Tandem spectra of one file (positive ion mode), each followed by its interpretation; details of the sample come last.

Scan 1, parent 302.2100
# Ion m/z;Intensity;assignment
55.0547;6;C4H7+
70.0654;24;C4H8N+
72.0811;100;C4H10N+
84.0452;7;C4H6NO+
84.0808;15;C5H10N+
86.0965;60;C5H12N+
110.0714;9;C5H8N3+
116.0709;10;C5H10NO2+
120.0824;9;
121.0299;6;
129.1040;9;
130.0670;8;
132.0812;10;C9H10N+
132.1020;12;C6H14NO2+
143.1181;30;C7H15N2O+
144.0828;17;
144.1023;10;C7H14NO2+
157.1334;11;C8H17N2O+
159.0916;48;C10H11N2+
170.0604;10;
171.1155;23;
188.0708;24;
197.0816;9;
203.1394;10;C9H19N2O3+
205.0977;16;
267.1783;6;
285.1891;6;
287.1384;28;
Assignment: Likely formula C14H27N3O4 ([M+H]+, ion C14H28N3O4+). It comes off at 2.0 min.

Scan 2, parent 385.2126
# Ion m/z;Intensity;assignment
70.0654;2;
72.0810;48;C4H10N+
73.0845;2;
86.0965;5;C5H12N+
107.0487;2;
121.0650;14;C8H9O+
149.0599;28;C9H9O2+
150.0633;2;
165.0909;2;
219.1494;6;C13H19N2O+
220.1333;100;C13H18NO2+
221.1366;17;
237.1597;73;C13H21N2O2+
238.1630;14;
269.1905;2;
303.1956;2;
333.2056;7;
385.2124;29;precursor
Assignment: Composition C22H29N2O4+; not identified further. It comes off at 3.1 min.

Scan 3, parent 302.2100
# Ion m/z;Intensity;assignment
69.0702;6;C5H9+
70.0655;17;C4H8N+
72.0811;8;C4H10N+
75.0556;15;C2H7N2O+
84.0809;4;
86.0966;90;C5H12N+
87.0997;5;
114.0551;8;C5H8NO2+
116.0708;15;C5H10NO2+
120.0810;5;C8H10N+
129.1027;4;
130.0654;6;C9H8N+
132.0812;9;C9H10N+
132.1022;16;C6H14NO2+
136.0761;3;
143.1182;100;C7H15N2O+
144.0811;7;C10H10N+
144.1041;2;
144.1220;7;
159.0918;40;C10H11N2+
160.0953;4;
170.0602;13;
171.0772;2;
171.1130;21;C8H15N2O2+
189.1237;4;
257.1283;3;
285.1232;21;
286.1269;5;
Assignment: Likely formula C14H27N3O4 ([M+H]+, ion C14H28N3O4+). It comes off at 2.2 min.
Structure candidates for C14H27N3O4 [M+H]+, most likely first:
- Gly-Ile-Ile, CCC(C)C(NC(=O)C(NC(=O)CN)C(C)CC)C(=O)O, p=0.17
- Gly-Leu-Ile, CCC(C)C(NC(=O)C(CC(C)C)NC(=O)CN)C(=O)O, p=0.05
- Gly-Ile-Leu, CCC(C)C(NC(=O)CN)C(=O)NC(CC(C)C)C(=O)O, p=0.04
- other, p=0.74

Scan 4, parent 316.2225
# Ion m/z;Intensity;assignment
55.0546;2;
60.0448;3;
69.0703;3;
70.0654;26;C4H8N+
72.0810;75;C4H10N+
73.0844;4;
84.0446;2;
84.0808;4;C5H10N+
86.0965;100;C5H12N+
87.0997;6;
102.0914;4;
116.0707;29;C5H10NO2+
129.1023;3;
157.0969;3;
171.1492;48;C9H19N2O+
172.1529;7;
173.1287;19;C8H17N2O2+
185.0925;4;
199.1445;20;C10H19N2O2+
199.1808;29;C11H23N2O+
200.1485;3;
200.1844;4;
201.1239;5;C9H17N2O3+
203.1393;9;C9H19N2O3+
216.1228;2;
217.1546;5;C10H21N2O3+
219.1336;2;
227.1754;12;C12H23N2O2+
Assignment: Likely formula C15H29N3O4 ([M+H]+, ion C15H30N3O4+). It comes off at 1.6 min.

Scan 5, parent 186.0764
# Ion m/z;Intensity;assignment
55.9349;36;
56.9657;9;
69.0703;12;C5H9+
70.0653;13;C4H8N+
72.0810;15;C4H10N+
83.0856;19;C6H11+
84.0444;42;C4H6NO+
84.0809;33;C5H10N+
85.0285;21;C4H5O2+
86.0964;56;C5H12N+
88.0216;68;
90.9479;19;
95.0855;15;C7H11+
105.9349;18;
123.1168;26;
123.9455;29;
126.0552;100;C6H8NO2+
126.0915;13;
128.9509;20;
135.9474;10;
136.9548;11;
144.0658;19;C6H10NO3+
146.0619;14;
146.9613;21;
163.9404;42;
174.0213;12;
181.9512;29;
186.0766;18;precursor
Assignment: Composition C8H12NO4+; not identified further. It comes off at 2.1 min.

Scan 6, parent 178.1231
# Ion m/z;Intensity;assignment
58.0656;22;C3H8N+
84.0817;3;C5H10N+
88.0216;8;
91.0552;12;C7H7+
94.0652;76;C6H8N+
119.0493;52;C8H7O+
120.0541;4;
121.0658;2;
136.0762;15;C8H10NO+
138.0553;10;
147.0457;2;
152.0729;4;
155.9770;4;
162.0549;10;
172.9530;8;
174.9871;3;
178.1228;100;precursor
Assignment: Likely formula C11H15NO ([M+H]+, ion C11H16NO+). It comes off at 1.9 min.
Structure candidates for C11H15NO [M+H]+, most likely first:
- N-(4-propan-2-ylphenyl)acetamide, CC(=O)Nc1ccc(C(C)C)cc1, p=0.10
- 3-methyl-N-phenylbutanamide, CC(C)CC(=O)Nc1ccccc1, p=0.07
- 4-methyl-N-propan-2-ylbenzamide, Cc1ccc(C(=O)NC(C)C)cc1, p=0.04
- other, p=0.79

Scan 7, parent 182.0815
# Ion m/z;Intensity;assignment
72.9374;3;
113.9639;23;
119.0857;2;
123.0443;2;
131.9746;11;
136.0760;88;C8H10NO+
137.0796;9;
140.0708;2;
141.9590;4;
159.9695;5;
164.0706;100;C9H10NO2+
165.0745;13;
182.0805;2;precursor
Assignment: Likely formula C9H11NO3 ([M+H]+, ion C9H12NO3+). It comes off at 2.4 min.

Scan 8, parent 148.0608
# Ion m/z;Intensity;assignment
56.0499;9;C3H6N+
67.9357;4;
73.0657;5;C4H9O+
84.0445;100;C4H6NO+
84.0809;22;
85.0483;4;
88.0402;6;C3H6NO2+
93.0700;8;
97.0087;4;
99.0041;5;
102.0551;36;C4H8NO2+
104.0530;7;
105.9631;10;
107.0500;4;
116.9665;11;
121.0299;7;
121.0664;6;
121.9664;9;
122.0195;15;
123.9646;13;
124.0166;5;
125.9627;7;
126.9737;5;
130.0501;27;C5H8NO3+
130.0865;11;
130.9683;4;
133.0330;4;
148.0626;7;
Assignment: glutamic acid, NC(CCC(=O)O)C(=O)O; C5H9NO4, [M+H]+. No standard was run. Likely class: Carboxylic acids and derivatives. It comes off at 1.6 min.
Structure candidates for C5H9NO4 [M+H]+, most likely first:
- glutamic acid, NC(CCC(=O)O)C(=O)O, p=0.93
- other, p=0.07

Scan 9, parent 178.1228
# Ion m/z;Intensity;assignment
56.9656;2;
58.0656;23;C3H8N+
59.0736;1;
67.0551;1;
80.0503;3;C5H6N+
88.0216;8;
91.0543;14;C7H7+
91.9249;1;
92.0584;1;
94.0659;2;
105.0707;2;
119.0493;50;C8H7O+
119.0872;4;
120.0459;2;
120.0541;5;
120.0816;1;
121.0658;2;
133.0663;1;
137.0610;1;
137.0723;1;
138.0930;2;
147.0461;2;
155.9764;4;
161.0974;2;
172.9550;5;
174.9873;4;
178.1228;100;precursor
Assignment: Composition C11H16NO+; not identified further. It comes off at 2.3 min.
Structure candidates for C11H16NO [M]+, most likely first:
- (3-formylphenyl)methyl-trimethylazanium, C[N+](C)(C)Cc1cccc(C=O)c1, p=0.23
- (2-formylphenyl)methyl-trimethylazanium, C[N+](C)(C)Cc1ccccc1C=O, p=0.23
- trimethyl(phenacyl)azanium, C[N+](C)(C)CC(=O)c1ccccc1, p=0.16
- (4-formylphenyl)methyl-trimethylazanium, C[N+](C)(C)Cc1ccc(C=O)cc1, p=0.04
- other, p=0.34

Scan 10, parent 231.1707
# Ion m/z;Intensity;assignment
55.0551;5;C4H7+
57.0707;3;
60.0452;4;
69.0706;6;C5H9+
70.0655;7;C4H8N+
72.0811;100;C4H10N+
73.0849;5;
74.0602;16;C3H8NO+
84.0445;8;C4H6NO+
84.0809;8;C5H10N+
85.0657;4;
86.0965;99;C5H12N+
87.1006;4;
102.0552;8;C4H8NO2+
107.0866;4;C8H11+
115.0401;4;
129.1039;6;
130.0501;17;C5H8NO3+
132.1022;11;C6H14NO2+
146.1175;8;C7H16NO2+
148.0605;13;
156.1173;6;
165.1302;7;
173.1290;6;C8H17N2O2+
185.1674;3;
187.1474;4;
188.1356;4;
231.1740;7;
Assignment: Likely formula C11H22N2O3 ([M+H]+, ion C11H23N2O3+). Likely class: Carboxylic acids and derivatives. It comes off at 1.7 min.

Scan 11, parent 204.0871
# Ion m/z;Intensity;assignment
56.9655;11;
60.0453;25;C2H6NO+
84.0446;42;C4H6NO+
91.0554;5;C7H7+
95.0862;6;C7H11+
98.0611;5;C5H8NO+
99.0450;6;C5H7O2+
105.0708;7;
107.0865;7;
113.9647;6;
119.0865;9;
124.0767;5;C7H10NO+
126.0552;100;C6H8NO2+
127.0406;6;
127.0608;6;
131.0866;6;
138.0571;26;
144.0676;23;
145.1026;9;
146.0615;10;
146.9631;6;
148.0891;6;
157.1026;8;
159.1187;8;
175.0770;6;
180.0847;5;
186.0786;10;
188.0735;25;
Assignment: Composition C8H14NO5+; not identified further. It comes off at 3.0 min.

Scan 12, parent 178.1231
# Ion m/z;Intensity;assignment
56.9655;1;
58.0656;20;C3H8N+
59.0737;1;
88.0217;9;
91.0542;14;C7H7+
94.0661;2;
105.0709;2;
119.0493;52;C8H7O+
120.0542;6;
120.0817;2;
121.0659;2;C8H9O+
132.0823;1;
133.1026;2;
134.0616;1;
137.0611;1;
147.0446;2;
155.9766;2;
160.0775;2;
161.0984;1;
162.0563;1;
172.9551;6;
174.9876;4;
178.1228;100;precursor
Assignment: Composition C11H16NO+; not identified further. It comes off at 2.1 min.
Structure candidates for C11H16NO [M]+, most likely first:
- (3-formylphenyl)methyl-trimethylazanium, C[N+](C)(C)Cc1cccc(C=O)c1, p=0.23
- (2-formylphenyl)methyl-trimethylazanium, C[N+](C)(C)Cc1ccccc1C=O, p=0.23
- trimethyl(phenacyl)azanium, C[N+](C)(C)CC(=O)c1ccccc1, p=0.16
- (4-formylphenyl)methyl-trimethylazanium, C[N+](C)(C)Cc1ccc(C=O)cc1, p=0.04
- other, p=0.34

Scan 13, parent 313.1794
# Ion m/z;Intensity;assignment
93.0699;5;C7H9+
105.0700;7;C8H9+
117.0700;5;C9H9+
119.0857;16;C9H11+
131.0858;8;C10H11+
143.0858;4;C11H11+
145.1014;10;C11H13+
157.1012;7;C12H13+
159.1169;10;C12H15+
181.1013;4;C14H13+
183.1171;4;C14H15+
193.1015;4;C15H13+
195.1171;7;C15H15+
207.1171;10;C16H15+
209.1327;14;C16H17+
219.1169;5;C17H15+
221.1327;4;C17H17+
234.1402;15;
235.1458;5;
249.1636;29;C19H21+
250.1671;7;
251.1794;4;C19H23+
252.1507;19;
253.1539;4;
267.1739;9;C19H23O+
280.1453;9;
295.1686;12;C20H23O2+
313.1791;100;precursor
Assignment: Composition C20H25O3+; not identified further. It comes off at 2.9 min.

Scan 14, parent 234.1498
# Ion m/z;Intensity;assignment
59.0496;7;C3H7O+
111.0454;3;
120.0809;4;C8H10N+
137.0856;3;
147.0680;3;
148.0759;22;C9H10NO+
149.0810;2;
150.0915;4;C9H12NO+
155.0703;6;
162.0915;2;C10H12NO+
163.0996;2;
164.1072;3;C10H14NO+
173.0814;7;
176.1071;21;C11H14NO+
177.1133;4;
188.1071;4;C12H14NO+
190.1227;3;C12H16NO+
191.1303;2;
192.1022;5;C11H14NO2+
192.1385;25;C12H18NO+
193.1420;4;
201.1147;3;
204.1028;2;C12H14NO2+
216.1384;29;C14H18NO+
217.1073;14;
217.1451;5;
218.1140;2;
234.1488;100;precursor
Assignment: Composition C14H20NO2+; not identified further. It comes off at 2.4 min.

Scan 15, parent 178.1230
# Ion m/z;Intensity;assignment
58.0656;20;C3H8N+
59.0500;1;
59.0736;1;
88.0216;9;
91.0542;11;C7H7+
105.0706;1;
107.0867;1;
117.0714;1;
119.0494;47;C8H7O+
119.0867;3;C9H11+
120.0526;6;
120.0823;3;
121.0659;3;C8H9O+
133.1029;4;
137.0840;1;
138.0568;1;
138.0930;3;
147.0453;1;
155.9755;6;
161.0978;1;
162.0920;1;
172.9547;4;
178.1229;100;precursor
Assignment: Composition C11H16NO+; not identified further. It comes off at 3.0 min.
Structure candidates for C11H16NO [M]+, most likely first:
- (3-formylphenyl)methyl-trimethylazanium, C[N+](C)(C)Cc1cccc(C=O)c1, p=0.23
- (2-formylphenyl)methyl-trimethylazanium, C[N+](C)(C)Cc1ccccc1C=O, p=0.23
- trimethyl(phenacyl)azanium, C[N+](C)(C)CC(=O)c1ccccc1, p=0.16
- (4-formylphenyl)methyl-trimethylazanium, C[N+](C)(C)Cc1ccc(C=O)cc1, p=0.04
- other, p=0.34

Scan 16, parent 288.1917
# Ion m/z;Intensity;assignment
70.0655;7;C4H8N+
72.0811;32;C4H10N+
75.0555;13;C2H7N2O+
84.0809;3;
86.0965;53;C5H12N+
87.0998;4;
110.0715;3;
116.0707;8;C5H10NO2+
117.0741;2;
118.0864;9;C5H12NO2+
128.1072;4;C7H14NO+
129.1024;77;C6H13N2O+
130.1062;4;
132.1022;16;C6H14NO2+
143.1181;100;C7H15N2O+
144.1217;9;
157.0973;18;C7H13N2O2+
171.1129;21;C8H15N2O2+
Assignment: Likely formula C13H25N3O4 ([M+H]+, ion C13H26N3O4+). It comes off at 1.7 min.
Structure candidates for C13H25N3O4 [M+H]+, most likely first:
- Gly-Ile-Val, CCC(C)C(NC(=O)CN)C(=O)NC(C(=O)O)C(C)C, p=0.23
- Gly-Leu-Val, CC(C)CC(NC(=O)CN)C(=O)NC(C(=O)O)C(C)C, p=0.07
- other, p=0.70

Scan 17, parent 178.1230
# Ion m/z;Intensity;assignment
56.9657;1;
58.0656;21;C3H8N+
59.0738;3;
61.8901;1;
70.0661;3;C4H8N+
72.0814;2;C4H10N+
84.0816;2;
86.0971;3;C5H12N+
88.0224;7;
91.0552;12;C7H7+
119.0494;45;C8H7O+
120.0543;4;
121.0656;1;
129.1038;2;
134.0614;1;
134.0983;3;
136.0774;1;
147.0456;1;
151.0402;1;
154.9428;1;
155.9748;5;
172.9530;8;
174.9876;5;
178.1229;100;precursor
Assignment: Composition C11H16NO+; not identified further. Likely class: Benzene and substituted derivatives. It comes off at 1.7 min.
Structure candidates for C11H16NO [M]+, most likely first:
- (2-formylphenyl)methyl-trimethylazanium, C[N+](C)(C)Cc1ccccc1C=O, p=0.28
- (3-formylphenyl)methyl-trimethylazanium, C[N+](C)(C)Cc1cccc(C=O)c1, p=0.22
- trimethyl(phenacyl)azanium, C[N+](C)(C)CC(=O)c1ccccc1, p=0.10
- other, p=0.40

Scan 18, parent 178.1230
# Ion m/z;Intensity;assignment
55.0549;1;
58.0656;24;C3H8N+
88.0216;10;
91.0543;16;C7H7+
93.0710;1;
97.0295;1;
105.0713;4;
107.0867;1;
119.0494;56;C8H7O+
119.0870;4;
120.0543;4;
121.0659;2;
133.1028;5;
134.0978;1;
138.0925;2;
147.0460;1;
151.1129;1;
155.9767;6;
161.0976;2;
170.1142;2;
172.9547;4;
178.1229;100;precursor
Assignment: Composition C11H16NO+; not identified further. It comes off at 2.7 min.
Structure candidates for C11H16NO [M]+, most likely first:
- (3-formylphenyl)methyl-trimethylazanium, C[N+](C)(C)Cc1cccc(C=O)c1, p=0.23
- (2-formylphenyl)methyl-trimethylazanium, C[N+](C)(C)Cc1ccccc1C=O, p=0.23
- trimethyl(phenacyl)azanium, C[N+](C)(C)CC(=O)c1ccccc1, p=0.16
- (4-formylphenyl)methyl-trimethylazanium, C[N+](C)(C)Cc1ccc(C=O)cc1, p=0.04
- other, p=0.34

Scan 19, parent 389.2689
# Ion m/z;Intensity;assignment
57.0703;10;C4H9+
71.0858;16;C5H11+
81.0700;7;C6H9+
86.0965;8;
93.0698;6;C7H9+
95.0855;10;C7H11+
107.0855;10;C8H11+
109.1012;8;C8H13+
119.0856;7;C9H11+
121.1015;6;C9H13+
131.0856;6;C10H11+
133.1015;8;C10H13+
135.1170;7;C10H15+
145.1012;9;C11H13+
147.1169;11;C11H15+
149.0234;100;C8H5O3+
159.1168;13;C12H15+
161.1323;9;C12H17+
167.0340;10;C8H7O4+
167.1067;8;C10H15O2+
173.1350;5;
201.1639;6;C15H21+
211.1481;6;C16H19+
335.2375;8;C24H31O+
341.2472;6;C23H33O2+
353.2471;31;C24H33O2+
354.2504;11;
371.2578;12;C24H35O3+
Assignment: Composition C24H37O4+; not identified further. It comes off at 3.1 min.

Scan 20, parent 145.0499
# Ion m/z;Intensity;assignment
57.0340;5;C3H5O+
62.9295;5;
71.0494;26;C4H7O+
72.0811;6;
81.0337;13;C5H5O+
83.0136;4;
84.0453;3;
84.0807;5;
84.9598;19;
85.0285;10;C4H5O2+
97.0087;6;
98.0601;9;
98.0964;13;
99.0441;100;C5H7O2+
100.0484;7;
100.0757;7;
100.1121;9;
101.0243;3;
102.9705;5;
110.0613;3;
118.0652;6;
121.9663;35;
122.0194;83;
123.9645;13;
124.0164;3;
127.0392;23;C6H7O3+
128.0708;7;
145.0497;16;precursor
Assignment: Composition C6H9O4+; not identified further. It comes off at 2.0 min.

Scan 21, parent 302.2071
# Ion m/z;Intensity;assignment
86.0965;74;C5H12N+
87.0997;5;
132.1022;15;C6H14NO2+
143.1181;100;C7H15N2O+
144.1218;9;
171.1129;24;C8H15N2O2+
172.1165;2;
180.1020;3;
Assignment: Likely formula C14H27N3O4 ([M+H]+, ion C14H28N3O4+). It comes off at 2.4 min.
Structure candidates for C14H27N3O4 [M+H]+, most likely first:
- Gly-Ile-Ile, CCC(C)C(NC(=O)C(NC(=O)CN)C(C)CC)C(=O)O, p=0.17
- Gly-Leu-Ile, CCC(C)C(NC(=O)C(CC(C)C)NC(=O)CN)C(=O)O, p=0.05
- Gly-Ile-Leu, CCC(C)C(NC(=O)CN)C(=O)NC(CC(C)C)C(=O)O, p=0.04
- other, p=0.74

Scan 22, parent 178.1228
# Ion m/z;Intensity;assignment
58.0656;22;C3H8N+
59.0736;1;
88.0216;11;
91.0542;14;C7H7+
94.0658;1;
105.0707;2;
107.0867;2;
119.0493;56;C8H7O+
119.0865;2;
120.0543;6;
121.0664;2;
133.1027;4;
147.0459;1;
151.1125;1;
152.0729;2;
155.9761;3;
161.0606;2;
161.0983;1;
172.9546;5;
174.9866;2;
178.1229;100;precursor
Assignment: Composition C11H16NO+; not identified further. It comes off at 2.5 min.
Structure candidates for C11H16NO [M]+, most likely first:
- (3-formylphenyl)methyl-trimethylazanium, C[N+](C)(C)Cc1cccc(C=O)c1, p=0.23
- (2-formylphenyl)methyl-trimethylazanium, C[N+](C)(C)Cc1ccccc1C=O, p=0.23
- trimethyl(phenacyl)azanium, C[N+](C)(C)CC(=O)c1ccccc1, p=0.16
- (4-formylphenyl)methyl-trimethylazanium, C[N+](C)(C)Cc1ccc(C=O)cc1, p=0.04
- other, p=0.34

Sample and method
Organism or sample type: Mus musculus
Instrument: Q Exactive
Medium: high-fat diet
Method: RPLC positive mode Q Exactive
Time: age 14.5 weeks
Genotype: Ldlr knockout
Health: obstructive sleep apnea model
Treatment: intermittent hypoxia and hypercapnia
Material: feces
Study: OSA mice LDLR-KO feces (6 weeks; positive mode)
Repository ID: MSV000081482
